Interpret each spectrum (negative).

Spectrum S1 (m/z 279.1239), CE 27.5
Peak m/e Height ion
1 59.014 26
2 95.050 39
3 96.960 39
4 97.066 50 C6H9O- loss of C9H10O4
5 109.066 29
6 123.081 21
7 175.113 27
8 191.144 150 C13H19O- loss of C2O4
9 217.123 34
10 235.134 999 C14H19O3- loss of CO2
What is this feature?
Likely formula C15H20O5 ([M-H]-, ion C15H19O5-). (p = 0.98).
Structure candidates for C15H20O5 [M-H]-, most likely first: 11% Koningic acid, CC(C)C1CCC2(CO2)C2C(=O)OCC(C(=O)O)=CC12; 5% CC12CCC(C(=CC(CC(=O)O)C(=O)O)C1=O)C2(C)C; 84% not listed

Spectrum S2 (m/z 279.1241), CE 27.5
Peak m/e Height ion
1 59.014 57 C2H3O2-
2 95.050 41 C6H7O- loss of C9H12O4
3 97.066 61 C6H9O- loss of C9H10O4
4 109.066 28
5 123.082 34
6 175.113 29
7 191.144 164 C13H19O- loss of C2O4
8 217.124 37
9 235.134 999 C14H19O3- loss of CO2
10 279.124 31 C15H19O5- precursor
Identity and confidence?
Likely formula C15H20O5 ([M-H]-, ion C15H19O5-). (p = 0.98).
Structure candidates for C15H20O5 [M-H]-, most likely first: 11% Koningic acid, CC(C)C1CCC2(CO2)C2C(=O)OCC(C(=O)O)=CC12; 5% CC12CCC(C(=CC(CC(=O)O)C(=O)O)C1=O)C2(C)C; 84% not listed

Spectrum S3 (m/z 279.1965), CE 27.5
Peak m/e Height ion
1 59.014 18 C2H3O2-
2 77.010 7
3 81.034 10 C5H5O- loss of C12H22O2
4 81.041 6
5 87.968 7
6 97.066 9 C6H9O- loss of C11H18O2
7 125.097 55 C8H13O- loss of C9H14O2
8 135.082 18 C9H11O- loss of C8H16O2
9 141.129 8 C9H17O- loss of C8H10O2
10 185.118 118 C10H17O3- loss of C7H10
11 197.118 31 C11H17O3- loss of C6H10
12 235.207 14 C16H27O- loss of CO2
13 279.197 999 C17H27O3- precursor
Best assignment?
Ion formula C17H27O3-; adduct and structure open. (p = 0.99).

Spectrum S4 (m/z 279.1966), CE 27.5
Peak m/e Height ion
1 57.034 9 C3H5O-
2 59.014 9 C2H3O2-
3 79.868 5
4 111.081 58 C7H11O- loss of C10H16O2
5 125.097 7 C8H13O- loss of C9H14O2
6 127.113 13 C8H15O- loss of C9H12O2
7 149.097 13 C10H13O- loss of C7H14O2
8 171.103 57 C9H15O3- loss of C8H12
9 183.104 10 C10H15O3- loss of C7H12
10 185.118 47 C10H17O3- loss of C7H10
11 197.119 9 C11H17O3- loss of C6H10
12 235.207 8 C16H27O- loss of CO2
13 279.197 999 C17H27O3- precursor
What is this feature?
Ion formula C17H27O3-; adduct and structure open. (p = 1.00).

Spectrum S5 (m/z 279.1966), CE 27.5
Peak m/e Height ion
1 59.014 164 C2H3O2-
2 75.936 26
3 83.971 22
4 94.007 26
5 96.960 224
6 99.045 25
7 101.024 34 C4H5O3- loss of C13H22
8 107.087 103 C8H11- loss of C9H16O3
9 171.103 364 C9H15O3- loss of C8H12
10 173.075 23
11 183.139 110 C11H19O2- loss of C6H8O
12 217.197 42 C16H25- loss of CH2O3
13 221.155 249 C14H21O2- loss of C3H6O
14 235.171 248 C15H23O2- loss of C2H4O
15 261.186 774 C17H25O2- loss of H2O
16 279.197 999 C17H27O3- precursor
Identity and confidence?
Ion formula C17H27O3-; adduct and structure open. (p = 1.00).

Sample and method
Study organism: Coptis chinensis
Acquired on: Q Exactive
Data set: Reference metabolome of Coptis chinensis, several tissues, redundant spectra removed
